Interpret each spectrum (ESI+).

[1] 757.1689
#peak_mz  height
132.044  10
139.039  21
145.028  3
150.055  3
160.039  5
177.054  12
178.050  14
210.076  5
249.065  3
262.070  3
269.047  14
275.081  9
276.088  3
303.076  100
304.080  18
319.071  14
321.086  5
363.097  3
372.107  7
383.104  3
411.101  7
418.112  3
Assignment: Unassigned. Retention time: 4.8 min.

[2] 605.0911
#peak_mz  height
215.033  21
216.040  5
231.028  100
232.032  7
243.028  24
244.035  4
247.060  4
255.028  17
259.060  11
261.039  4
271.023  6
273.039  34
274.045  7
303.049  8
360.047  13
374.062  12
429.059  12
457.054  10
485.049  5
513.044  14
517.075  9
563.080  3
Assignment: Likely formula C30H20O14 ([M+H]+, ion C30H21O14+). Class: Naphthopyrans. Estimated probability 0.98. Retention time: 4.8 min.
Annotated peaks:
  517.075: C27H17O11+ (C3H4O3 lost)
  457.054: C25H13O9+ (C5H8O5 lost)
  429.059: C24H13O8+ (C6H8O6 lost)
  374.062: C18H14O9+•
  360.047: C17H12O9+•
  303.049: C15H11O7+
  273.039: C14H9O6+
  259.060: C14H11O5+
  243.028: C13H7O5+
  231.028: C12H7O5+
  215.033: C12H7O4+

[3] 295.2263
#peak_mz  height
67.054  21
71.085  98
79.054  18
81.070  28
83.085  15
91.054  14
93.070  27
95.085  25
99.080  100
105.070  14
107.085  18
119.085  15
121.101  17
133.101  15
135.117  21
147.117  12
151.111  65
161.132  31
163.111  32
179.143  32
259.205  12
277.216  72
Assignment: Ion formula C18H31O3+; adduct and structure open. Estimated probability 1.00. Retention time: 4.8 min.
Annotated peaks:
  277.216: C18H29O2+ (H2O lost)
  259.205: C18H27O+ (2 H2O lost)
  179.143: C12H19O+ (C6H12O2 lost)
  163.111: C11H15O+ (C7H16O2 lost)
  161.132: C12H17+ (C6H14O3 lost)
  151.111: C10H15O+ (C8H16O2 lost)
  147.117: C11H15+ (C7H16O3 lost)
  135.117: C10H15+ (C8H16O3 lost)
  133.101: C10H13+ (C8H18O3 lost)
  121.101: C9H13+ (C9H18O3 lost)
  119.085: C9H11+ (C9H20O3 lost)
  107.085: C8H11+ (C10H20O3 lost)
  105.070: C8H9+ (C10H22O3 lost)
  99.080: C6H11O+ (C12H20O2 lost)
  95.085: C7H11+
  93.070: C7H9+
  91.054: C7H7+
  83.085: C6H11+
  81.070: C6H9+
  79.054: C6H7+
  71.085: C5H11+
  67.054: C5H7+

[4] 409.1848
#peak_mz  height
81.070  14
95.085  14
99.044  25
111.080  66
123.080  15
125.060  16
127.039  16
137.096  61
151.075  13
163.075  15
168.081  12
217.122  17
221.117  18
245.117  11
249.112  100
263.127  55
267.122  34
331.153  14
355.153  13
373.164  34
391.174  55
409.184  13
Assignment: Likely formula C21H28O8 ([M+H]+, ion C21H29O8+). Estimated probability 0.92. Retention time: 4.8 min.
Annotated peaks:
  409.184: precursor
  391.174: C21H27O7+ (H2O lost)
  373.164: C21H25O6+ (2 H2O lost)
  355.153: C21H23O5+ (3 H2O lost)
  331.153: C19H23O5+ (C2H6O3 lost)
  267.122: C14H19O5+ (C7H10O3 lost)
  263.127: C15H19O4+ (C6H10O4 lost)
  249.112: C14H17O4+ (C7H12O4 lost)
  245.117: C15H17O3+ (C6H12O5 lost)
  221.117: C13H17O3+ (C8H12O5 lost)
  217.122: C14H17O2+ (C7H12O6 lost)
  163.075: C10H11O2+
  151.075: C9H11O2+
  137.096: C9H13O+
  127.039: C6H7O3+
  125.060: C7H9O2+
  123.080: C8H11O+
  111.080: C7H11O+
  99.044: C5H7O2+
  95.085: C7H11+
  81.070: C6H9+

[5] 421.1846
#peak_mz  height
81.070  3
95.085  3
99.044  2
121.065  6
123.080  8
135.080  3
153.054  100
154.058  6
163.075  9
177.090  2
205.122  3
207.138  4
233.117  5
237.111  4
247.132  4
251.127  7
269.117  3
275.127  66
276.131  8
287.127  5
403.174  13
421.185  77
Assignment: Likely formula C22H28O8 ([M+H]+, ion C22H29O8+). Estimated probability 0.97. Retention time: 4.8 min.
Annotated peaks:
  421.185: precursor
  403.174: C22H27O7+ (H2O lost)
  287.127: C17H19O4+ (C5H10O4 lost)
  275.127: C16H19O4+ (C6H10O4 lost)
  251.127: C14H19O4+ (C8H10O4 lost)
  247.132: C15H19O3+ (C7H10O5 lost)
  233.117: C14H17O3+ (C8H12O5 lost)
  207.138: C13H19O2+
  163.075: C10H11O2+
  153.054: C8H9O3+
  123.080: C8H11O+
  121.065: C8H9O+
Ranked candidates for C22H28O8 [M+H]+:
  Emerone A, Cc1oc(=O)c2c(c1C)OC1(C)C(O)C(=O)C3(O)C(C)(C)C(=O)CC3(O)C(C)C1C2 0.13
  Aspertetranone C, Cc1oc(=O)c2c(c1C)OC1(C)C(C2)C(C)C2(O)CC(=O)C(C)(C)C(=O)C2(O)C1O 0.09
  none of these 0.78

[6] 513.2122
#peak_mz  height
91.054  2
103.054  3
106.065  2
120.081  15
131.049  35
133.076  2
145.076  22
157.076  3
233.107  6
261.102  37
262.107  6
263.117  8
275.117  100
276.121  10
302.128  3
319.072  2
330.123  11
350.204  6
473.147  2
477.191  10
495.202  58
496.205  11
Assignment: Likely formula C29H28N4O5 ([M+H]+, ion C29H29N4O5+). Class: Carboxylic acids and derivatives. Estimated probability 0.99. Retention time: 4.9 min.
Annotated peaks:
  495.202: C29H27N4O4+ (H2O lost)
  477.191: C29H25N4O3+ (2 H2O lost)
  330.123: C20H16N3O2+ (C9H13NO3 lost)
  275.117: C18H15N2O+
  263.117: C17H15N2O+
  261.102: C17H13N2O+
  233.107: C16H13N2+
  145.076: C9H9N2+
  131.049: C9H7O+
  120.081: C8H10N+

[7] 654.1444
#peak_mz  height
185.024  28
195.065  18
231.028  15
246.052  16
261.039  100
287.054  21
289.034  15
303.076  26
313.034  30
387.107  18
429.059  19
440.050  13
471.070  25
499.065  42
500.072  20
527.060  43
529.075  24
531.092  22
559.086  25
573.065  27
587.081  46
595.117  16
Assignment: No confident match or formula. Retention time: 4.9 min.

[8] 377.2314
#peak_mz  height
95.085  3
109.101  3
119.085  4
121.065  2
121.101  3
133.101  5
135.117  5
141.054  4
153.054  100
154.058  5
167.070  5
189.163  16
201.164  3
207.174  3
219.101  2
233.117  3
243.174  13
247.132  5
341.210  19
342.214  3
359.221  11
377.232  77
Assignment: Ion formula C22H33O5+; adduct and structure open. Estimated probability 1.00. Retention time: 4.9 min.
Annotated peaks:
  377.232: precursor
  359.221: C22H31O4+ (H2O lost)
  341.210: C22H29O3+ (2 H2O lost)
  247.132: C15H19O3+ (C7H14O2 lost)
  243.174: C17H23O+ (C5H10O4 lost)
  189.163: C14H21+ (C8H12O5 lost)
  167.070: C9H11O3+
  153.054: C8H9O3+
  135.117: C10H15+
  133.101: C10H13+
  119.085: C9H11+

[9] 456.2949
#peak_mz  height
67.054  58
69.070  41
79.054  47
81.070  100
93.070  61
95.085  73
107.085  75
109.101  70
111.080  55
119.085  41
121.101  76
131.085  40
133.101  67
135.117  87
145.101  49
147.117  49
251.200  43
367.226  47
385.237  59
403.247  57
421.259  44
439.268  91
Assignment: Ion formula C24H42NO7+; adduct and structure open. Estimated probability 0.98. Retention time: 4.9 min.
Annotated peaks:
  439.268: C24H39O7+ (NH3 lost)
  421.259: C24H37O6+ (H2O + NH3 lost)
  403.247: C24H35O5+ (2 H2O + NH3 lost)
  385.237: C24H33O4+ (H9NO3 lost)
  367.226: C24H31O3+ (H11NO4 lost)
  251.200: C16H27O2+
  147.117: C11H15+
  145.101: C11H13+
  135.117: C10H15+
  133.101: C10H13+
  131.085: C10H11+
  121.101: C9H13+
  119.085: C9H11+
  111.080: C7H11O+
  109.101: C8H13+
  107.085: C8H11+
  95.085: C7H11+
  93.070: C7H9+
  81.070: C6H9+
  79.054: C6H7+
  69.070: C5H9+
  67.054: C5H7+

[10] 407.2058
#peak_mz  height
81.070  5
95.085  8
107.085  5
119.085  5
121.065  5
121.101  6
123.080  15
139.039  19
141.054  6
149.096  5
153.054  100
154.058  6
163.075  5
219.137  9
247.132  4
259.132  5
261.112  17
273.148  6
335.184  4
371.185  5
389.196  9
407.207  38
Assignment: Ion formula probably C22H31O7+. This ion alone may not settle the call. Estimated probability 0.83. Retention time: 4.9 min.
Annotated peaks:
  407.207: precursor
  389.196: C22H29O6+ (H2O lost)
  371.185: C22H27O5+ (2 H2O lost)
  335.184: C19H27O5+ (C3H4O2 lost)
  273.148: C17H21O3+ (C5H10O4 lost)
  261.112: C15H17O4+ (C7H14O3 lost)
  259.132: C16H19O3+ (C6H12O4 lost)
  247.132: C15H19O3+ (C7H12O4 lost)
  219.137: C14H19O2+ (C8H12O5 lost)
  163.075: C10H11O2+
  153.054: C8H9O3+
  149.096: C10H13O+
  141.054: C7H9O3+
  139.039: C7H7O3+
  123.080: C8H11O+
  121.101: C9H13+
  121.065: C8H9O+
  119.085: C9H11+
  107.085: C8H11+
  95.085: C7H11+
  81.070: C6H9+

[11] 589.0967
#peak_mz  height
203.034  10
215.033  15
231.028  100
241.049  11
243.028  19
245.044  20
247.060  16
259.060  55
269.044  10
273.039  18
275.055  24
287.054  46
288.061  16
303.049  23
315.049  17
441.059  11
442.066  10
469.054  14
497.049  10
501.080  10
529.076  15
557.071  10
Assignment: Ion formula C30H21O13+; adduct and structure open. Class: Naphthopyrans. Estimated probability 1.00. Retention time: 4.9 min.
Annotated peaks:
  557.071: C29H17O12+ (CH4O lost)
  529.076: C28H17O11+ (C2H4O2 lost)
  501.080: C27H17O10+ (C3H4O3 lost)
  441.059: C25H13O8+ (C5H8O5 lost)
  315.049: C16H11O7+
  303.049: C15H11O7+
  287.054: C15H11O6+
  275.055: C14H11O6+
  273.039: C14H9O6+
  269.044: C15H9O5+
  259.060: C14H11O5+
  247.060: C13H11O5+
  245.044: C13H9O5+
  243.028: C13H7O5+
  241.049: C14H9O4+
  231.028: C12H7O5+
  215.033: C12H7O4+
  203.034: C11H7O4+

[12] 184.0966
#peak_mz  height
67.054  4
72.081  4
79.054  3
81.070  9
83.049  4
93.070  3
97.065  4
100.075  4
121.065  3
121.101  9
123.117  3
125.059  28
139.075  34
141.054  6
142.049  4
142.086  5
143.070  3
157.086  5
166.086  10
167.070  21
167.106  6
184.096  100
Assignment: Likely formula C9H13NO3 ([M+H]+, ion C9H14NO3+). Estimated probability 0.93. Retention time: 4.9 min.
Annotated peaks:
  184.096: precursor
  167.070: C9H11O3+ (NH3 lost)
  166.086: C9H12NO2+ (H2O lost)
  157.086: C8H13O3+ (HCN lost)
  143.070: C7H11O3+ (C2H3N lost)
  142.086: C7H12NO2+ (C2H2O lost)
  142.049: C6H8NO3+ (C3H6 lost)
  141.054: C7H9O3+ (C2H5N lost)
  139.075: C8H11O2+ (CH3NO lost)
  125.059: C7H9O2+ (C2H5NO lost)
  121.065: C8H9O+ (CH5NO2 lost)
  100.075: C5H10NO+ (C4H4O2 lost)
  97.065: C6H9O+ (C3H5NO2 lost)
  93.070: C7H9+ (C2H5NO3 lost)
  83.049: C5H7O+ (C4H7NO2 lost)
  81.070: C6H9+ (C3H5NO3 lost)
  79.054: C6H7+ (C3H7NO3 lost)
  72.081: C4H10N+ (C5H4O3 lost)
  67.054: C5H7+ (C4H7NO3 lost)
Ranked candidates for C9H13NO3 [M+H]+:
  3-Aipta, CC(=O)C1=C(O)C(C(C)C)NC1=O 0.20
  none of these 0.80

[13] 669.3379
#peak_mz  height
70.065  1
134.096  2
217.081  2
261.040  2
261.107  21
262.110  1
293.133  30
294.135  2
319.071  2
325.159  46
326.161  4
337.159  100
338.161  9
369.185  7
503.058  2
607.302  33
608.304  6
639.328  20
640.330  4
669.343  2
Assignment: Unassigned. Retention time: 5.0 min.

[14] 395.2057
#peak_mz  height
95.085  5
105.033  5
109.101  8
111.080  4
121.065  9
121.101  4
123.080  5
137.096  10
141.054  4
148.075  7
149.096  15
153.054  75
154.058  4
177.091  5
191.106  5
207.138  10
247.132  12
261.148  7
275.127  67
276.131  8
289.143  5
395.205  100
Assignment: Likely formula C21H30O7 ([M+H]+, ion C21H31O7+). Estimated probability 0.92. Retention time: 5.0 min.
Annotated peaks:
  395.205: precursor
  289.143: C17H21O4+ (C4H10O3 lost)
  275.127: C16H19O4+ (C5H12O3 lost)
  261.148: C16H21O3+ (C5H10O4 lost)
  247.132: C15H19O3+ (C6H12O4 lost)
  207.138: C13H19O2+ (C8H12O5 lost)
  191.106: C12H15O2+
  177.091: C11H13O2+
  153.054: C8H9O3+
  149.096: C10H13O+
  141.054: C7H9O3+
  137.096: C9H13O+
  123.080: C8H11O+
  121.101: C9H13+
  121.065: C8H9O+
  111.080: C7H11O+
  109.101: C8H13+
  105.033: C7H5O+
  95.085: C7H11+
Ranked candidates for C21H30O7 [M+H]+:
  Emerone C, Cc1oc(=O)c2c(c1C)OC1(C)C(C2)C(C)C(C)(O)OC1C(O)C(=O)C(C)C 0.38
  none of these 0.62

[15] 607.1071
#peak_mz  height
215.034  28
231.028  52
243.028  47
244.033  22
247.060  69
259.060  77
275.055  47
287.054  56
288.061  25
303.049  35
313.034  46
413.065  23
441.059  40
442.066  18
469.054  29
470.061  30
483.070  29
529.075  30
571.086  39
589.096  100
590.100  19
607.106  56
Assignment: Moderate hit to Xanthoepocin 130120, COC12OC1(C13OC1(OC)C(=O)c1cc4cc(C)oc(=O)c4c(O)c1C3O)C(O)c1c(cc3cc(C)oc(=O)c3c1O)C2=O; C30H22O14 as [M+H]+. The formula is firmer than the structure. Belongs to Organoheterocyclic compounds / Naphthopyrans. Retention time: 5.0 min.
Annotated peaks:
  607.106: precursor
  589.096: C30H21O13+ (H2O lost)
  571.086: C30H19O12+ (2 H2O lost)
  470.061: C26H14O9+•
  442.066: C25H14O8+•
  441.059: C25H13O8+ (C5H10O6 lost)
  413.065: C24H13O7+ (C6H10O7 lost)
  313.034: C16H9O7+
  303.049: C15H11O7+
  287.054: C15H11O6+
  275.055: C14H11O6+
  259.060: C14H11O5+
  247.060: C13H11O5+
  243.028: C13H7O5+
  231.028: C12H7O5+
  215.034: C12H7O4+

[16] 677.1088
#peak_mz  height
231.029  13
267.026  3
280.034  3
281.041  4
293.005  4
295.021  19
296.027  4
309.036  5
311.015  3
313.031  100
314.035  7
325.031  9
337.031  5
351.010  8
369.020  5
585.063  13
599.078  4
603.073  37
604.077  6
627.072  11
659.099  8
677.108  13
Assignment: No confident match or formula. Retention time: 5.0 min.

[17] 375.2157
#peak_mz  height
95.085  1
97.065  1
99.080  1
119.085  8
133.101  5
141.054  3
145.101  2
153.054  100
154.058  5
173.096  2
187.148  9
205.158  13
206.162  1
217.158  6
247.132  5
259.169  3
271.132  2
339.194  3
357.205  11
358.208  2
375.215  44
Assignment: Ion formula C22H31O5+; adduct and structure open. Estimated probability 1.00. Retention time: 5.0 min.
Annotated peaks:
  375.215: precursor
  357.205: C22H29O4+ (H2O lost)
  247.132: C15H19O3+ (C7H12O2 lost)
  217.158: C15H21O+ (C7H10O4 lost)
  205.158: C14H21O+ (C8H10O4 lost)
  187.148: C14H19+ (C8H12O5 lost)
  153.054: C8H9O3+
  133.101: C10H13+
  119.085: C9H11+

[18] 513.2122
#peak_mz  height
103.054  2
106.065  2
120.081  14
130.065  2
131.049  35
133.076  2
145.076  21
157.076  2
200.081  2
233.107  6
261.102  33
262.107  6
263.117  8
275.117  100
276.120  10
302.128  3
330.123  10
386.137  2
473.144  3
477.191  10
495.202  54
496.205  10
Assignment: Likely formula C29H28N4O5 ([M+H]+, ion C29H29N4O5+). Class: Carboxylic acids and derivatives. Estimated probability 0.99. Retention time: 5.0 min.
Annotated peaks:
  495.202: C29H27N4O4+ (H2O lost)
  477.191: C29H25N4O3+ (2 H2O lost)
  330.123: C20H16N3O2+ (C9H13NO3 lost)
  275.117: C18H15N2O+
  263.117: C17H15N2O+
  261.102: C17H13N2O+
  233.107: C16H13N2+
  145.076: C9H9N2+
  131.049: C9H7O+
  120.081: C8H10N+

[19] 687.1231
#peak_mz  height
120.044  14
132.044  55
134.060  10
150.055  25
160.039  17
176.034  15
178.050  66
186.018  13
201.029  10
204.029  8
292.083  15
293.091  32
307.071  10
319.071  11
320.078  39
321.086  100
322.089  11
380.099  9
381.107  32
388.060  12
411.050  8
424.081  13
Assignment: No annotation. Retention time: 5.0 min.

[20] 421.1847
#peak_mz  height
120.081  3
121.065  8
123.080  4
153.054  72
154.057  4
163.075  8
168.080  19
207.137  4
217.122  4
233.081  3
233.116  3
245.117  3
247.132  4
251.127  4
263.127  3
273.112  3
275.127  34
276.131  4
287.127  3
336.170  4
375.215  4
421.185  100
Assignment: Likely formula C22H28O8 ([M+H]+, ion C22H29O8+). Estimated probability 0.98. Retention time: 5.0 min.
Annotated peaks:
  421.185: precursor
  287.127: C17H19O4+ (C5H10O4 lost)
  275.127: C16H19O4+ (C6H10O4 lost)
  273.112: C16H17O4+ (C6H12O4 lost)
  263.127: C15H19O4+ (C7H10O4 lost)
  251.127: C14H19O4+ (C8H10O4 lost)
  247.132: C15H19O3+ (C7H10O5 lost)
  245.117: C15H17O3+ (C7H12O5 lost)
  233.116: C14H17O3+ (C8H12O5 lost)
  233.081: C13H13O4+ (C9H16O4 lost)
  217.122: C14H17O2+
  207.137: C13H19O2+
  163.075: C10H11O2+
  153.054: C8H9O3+
  123.080: C8H11O+
  121.065: C8H9O+
Ranked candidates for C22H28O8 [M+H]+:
  Emerone A, Cc1oc(=O)c2c(c1C)OC1(C)C(O)C(=O)C3(O)C(C)(C)C(=O)CC3(O)C(C)C1C2 0.14
  Aspertetranone C, Cc1oc(=O)c2c(c1C)OC1(C)C(C2)C(C)C2(O)CC(=O)C(C)(C)C(=O)C2(O)C1O 0.09
  none of these 0.77

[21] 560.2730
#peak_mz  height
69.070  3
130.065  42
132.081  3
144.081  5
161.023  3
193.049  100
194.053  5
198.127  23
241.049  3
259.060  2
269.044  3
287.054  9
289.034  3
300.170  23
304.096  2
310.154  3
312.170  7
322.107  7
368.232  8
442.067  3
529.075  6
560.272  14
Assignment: No confident match or formula. Retention time: 5.1 min.

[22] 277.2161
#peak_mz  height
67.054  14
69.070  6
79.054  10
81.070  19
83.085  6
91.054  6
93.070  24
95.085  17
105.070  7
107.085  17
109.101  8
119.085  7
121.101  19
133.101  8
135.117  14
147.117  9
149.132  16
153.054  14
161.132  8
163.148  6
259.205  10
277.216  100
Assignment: Ion formula C18H29O2+; adduct and structure open. Estimated probability 1.00. Retention time: 5.1 min.
Annotated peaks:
  277.216: precursor
  259.205: C18H27O+ (H2O lost)
  163.148: C12H19+ (C6H10O2 lost)
  161.132: C12H17+ (C6H12O2 lost)
  149.132: C11H17+ (C7H12O2 lost)
  147.117: C11H15+ (C7H14O2 lost)
  135.117: C10H15+ (C8H14O2 lost)
  133.101: C10H13+ (C8H16O2 lost)
  121.101: C9H13+ (C9H16O2 lost)
  119.085: C9H11+ (C9H18O2 lost)
  109.101: C8H13+ (C10H16O2 lost)
  107.085: C8H11+ (C10H18O2 lost)
  105.070: C8H9+ (C10H20O2 lost)
  95.085: C7H11+ (C11H18O2 lost)
  93.070: C7H9+ (C11H20O2 lost)
  91.054: C7H7+ (C11H22O2 lost)
  83.085: C6H11+ (C12H18O2 lost)
  81.070: C6H9+ (C12H20O2 lost)
  79.054: C6H7+ (C12H22O2 lost)
  69.070: C5H9+
  67.054: C5H7+

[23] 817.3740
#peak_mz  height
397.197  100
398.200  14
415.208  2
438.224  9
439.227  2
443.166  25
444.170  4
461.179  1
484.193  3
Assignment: Unassigned. Retention time: 5.1 min.

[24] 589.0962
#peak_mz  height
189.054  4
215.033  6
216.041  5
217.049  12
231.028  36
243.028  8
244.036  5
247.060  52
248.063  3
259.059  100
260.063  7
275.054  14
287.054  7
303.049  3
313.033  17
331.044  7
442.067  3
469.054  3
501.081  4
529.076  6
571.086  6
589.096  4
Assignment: Ion formula C30H21O13+; adduct and structure open. Class: Naphthopyrans. Estimated probability 1.00. Retention time: 5.1 min.
Annotated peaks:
  589.096: precursor
  571.086: C30H19O12+ (H2O lost)
  529.076: C28H17O11+ (C2H4O2 lost)
  501.081: C27H17O10+ (C3H4O3 lost)
  331.044: C16H11O8+
  313.033: C16H9O7+
  287.054: C15H11O6+
  275.054: C14H11O6+
  259.059: C14H11O5+
  247.060: C13H11O5+
  243.028: C13H7O5+
  231.028: C12H7O5+
  217.049: C12H9O4+
  215.033: C12H7O4+

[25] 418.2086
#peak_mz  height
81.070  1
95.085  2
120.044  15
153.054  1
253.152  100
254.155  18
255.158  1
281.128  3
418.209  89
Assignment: No confident match or formula. Retention time: 5.1 min.

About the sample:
Study organism: Alternaria
Acquired on: Q Exactive
Preparation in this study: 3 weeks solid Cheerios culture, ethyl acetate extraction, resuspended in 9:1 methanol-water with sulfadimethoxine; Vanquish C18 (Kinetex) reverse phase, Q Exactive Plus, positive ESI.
Time: 3 weeks
Material: fungal culture extract
Method: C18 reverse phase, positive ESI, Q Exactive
Extract: ethyl acetate
Project: Chemical and Genetic Fungal Diversity
Tags: LCMS, ALTERNARIA
